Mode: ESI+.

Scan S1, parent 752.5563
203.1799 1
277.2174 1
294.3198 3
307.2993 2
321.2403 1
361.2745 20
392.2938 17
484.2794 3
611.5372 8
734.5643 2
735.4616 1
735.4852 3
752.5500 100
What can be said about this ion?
Level 3: C43H78NO7P | [M+H]+ | PE O-38:5 or isomer. Sum composition; the individual chains are not resolved. Observed at 7.3 min.
Assigned peaks: 611.5372 C41H71O3+; 361.2745 C23H37O3+; 203.1799 C15H23+

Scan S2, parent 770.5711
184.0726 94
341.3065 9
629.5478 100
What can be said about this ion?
Ion formula C43H81NO8P+; adduct and structure open. Likely class: Glycerophospholipids. Observed at 7.3 min.
Assigned peaks: 629.5478 C41H73O4+; 341.3065 C21H41O3+; 184.0726 C5H15NO4P+

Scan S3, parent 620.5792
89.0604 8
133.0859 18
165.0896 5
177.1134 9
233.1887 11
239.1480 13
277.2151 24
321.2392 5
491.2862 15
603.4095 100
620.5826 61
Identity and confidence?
Unknown. Observed at 7.2 min.

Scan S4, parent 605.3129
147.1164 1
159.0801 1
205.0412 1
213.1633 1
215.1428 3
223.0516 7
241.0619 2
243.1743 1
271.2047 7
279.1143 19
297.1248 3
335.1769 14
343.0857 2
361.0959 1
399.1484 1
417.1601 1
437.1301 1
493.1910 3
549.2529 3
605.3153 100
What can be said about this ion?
Putatively Bis (2,4-di-tert-butylphenyl) pentaerythritol diphosphite (C33H50O6P2, [M+H]+): CC(C)(C)c1ccc(OP2OCC3(CO2)COP(Oc2ccc(C(C)(C)C)cc2C(C)(C)C)OC3)c(C(C)(C)C)c1 Stereochemistry is not determined. Observed at 7.2 min.
Assigned peaks: 605.3153 precursor; 271.2047 C19H27O+; 243.1743 C17H23O+; 223.0516 C11H12O3P+; 215.1428 C15H19O+; 213.1633 C16H21+; 159.0801 C11H11O+

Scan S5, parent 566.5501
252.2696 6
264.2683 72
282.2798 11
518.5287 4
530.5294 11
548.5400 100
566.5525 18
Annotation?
ceramide; Cer 18:1;O2/18:0; C36H71NO3; [M+H]+. Observed at 7.3 min.
Assigned peaks: 566.5525 precursor; 548.5400 C36H70NO2+; 530.5294 C36H68NO+; 518.5287 C35H68NO+; 282.2798 C18H36NO+; 264.2683 C18H34N+; 252.2696 C17H34N+

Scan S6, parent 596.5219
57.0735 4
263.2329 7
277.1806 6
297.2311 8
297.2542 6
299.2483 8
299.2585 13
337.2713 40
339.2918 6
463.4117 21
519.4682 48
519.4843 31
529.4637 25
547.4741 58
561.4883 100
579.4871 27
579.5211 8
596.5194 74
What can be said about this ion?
Precursor ion composition C36H70NO5+; no structure assigned. Observed at 7.3 min.
Assigned peaks: 596.5194 precursor; 561.4883 C36H65O4+; 547.4741 C35H63O4+; 529.4637 C35H61O3+; 519.4682 C33H61NO3+•; 463.4117 C30H55O3+; 339.2918 C21H39O3+; 299.2585 C18H35O3+; 277.1806 C17H25O3+

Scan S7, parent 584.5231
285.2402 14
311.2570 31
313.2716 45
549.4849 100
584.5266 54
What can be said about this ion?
Head-group and chain ions give diacylglycerol: DG 16:0_16:1, C35H66O5, [M+NH4]+. Double-bond positions are not determined. Observed at 7.5 min.
Assigned peaks: 584.5266 precursor; 549.4849 C35H65O4+; 311.2570 C19H35O3+

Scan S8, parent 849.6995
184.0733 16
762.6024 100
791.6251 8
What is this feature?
Ion formula C47H98N2O8P+; adduct and structure open. Observed at 7.4 min.
Assigned peaks: 791.6251 C43H88N2O8P+; 762.6024 C42H85NO8P+; 184.0733 C5H15NO4P+

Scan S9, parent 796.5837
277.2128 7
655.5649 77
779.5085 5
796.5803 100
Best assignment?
Level 3: PE 40:4 | C45H82NO8P | [M+H]+. Observed at 7.4 min.
Assigned peaks: 796.5803 precursor; 655.5649 C43H75O4+

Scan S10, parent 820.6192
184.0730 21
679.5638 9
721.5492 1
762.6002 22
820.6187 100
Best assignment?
ether phosphatidylcholine; PC O-40:6; C48H86NO7P; [M+H]+. Observed at 7.3 min.
Assigned peaks: 820.6187 precursor; 721.5492 C43H78O6P+; 184.0730 C5H15NO4P+

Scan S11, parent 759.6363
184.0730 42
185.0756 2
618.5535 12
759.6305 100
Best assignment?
SM 38:1;O2, C43H87N2O6P, [M+H]+; sphingomyelin by its class-specific fragments. Sum composition; the individual chains are not resolved. Observed at 7.2 min.
Assigned peaks: 759.6305 precursor; 184.0730 C5H15NO4P+

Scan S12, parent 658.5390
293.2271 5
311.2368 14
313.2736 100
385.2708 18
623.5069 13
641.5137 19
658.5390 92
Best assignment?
Lipid: DG 16:0_22:6 (C41H68O5, [M+NH4]+). Chain lengths come from the fragments; sn-positions and double-bond positions are open. Observed at 7.4 min.
Assigned peaks: 658.5390 precursor; 641.5137 C41H69O5+; 623.5069 C41H67O4+; 313.2736 C19H37O3+; 311.2368 C22H31O+; 293.2271 C22H29+

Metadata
Sample origin: Rattus norvegicus
Treatment: 10 minutes exercise
Strain: low capacity runner (LCR)
Method: positive mode
Material: isolated skeletal muscle mitochondria (gastrocnemius)
Study: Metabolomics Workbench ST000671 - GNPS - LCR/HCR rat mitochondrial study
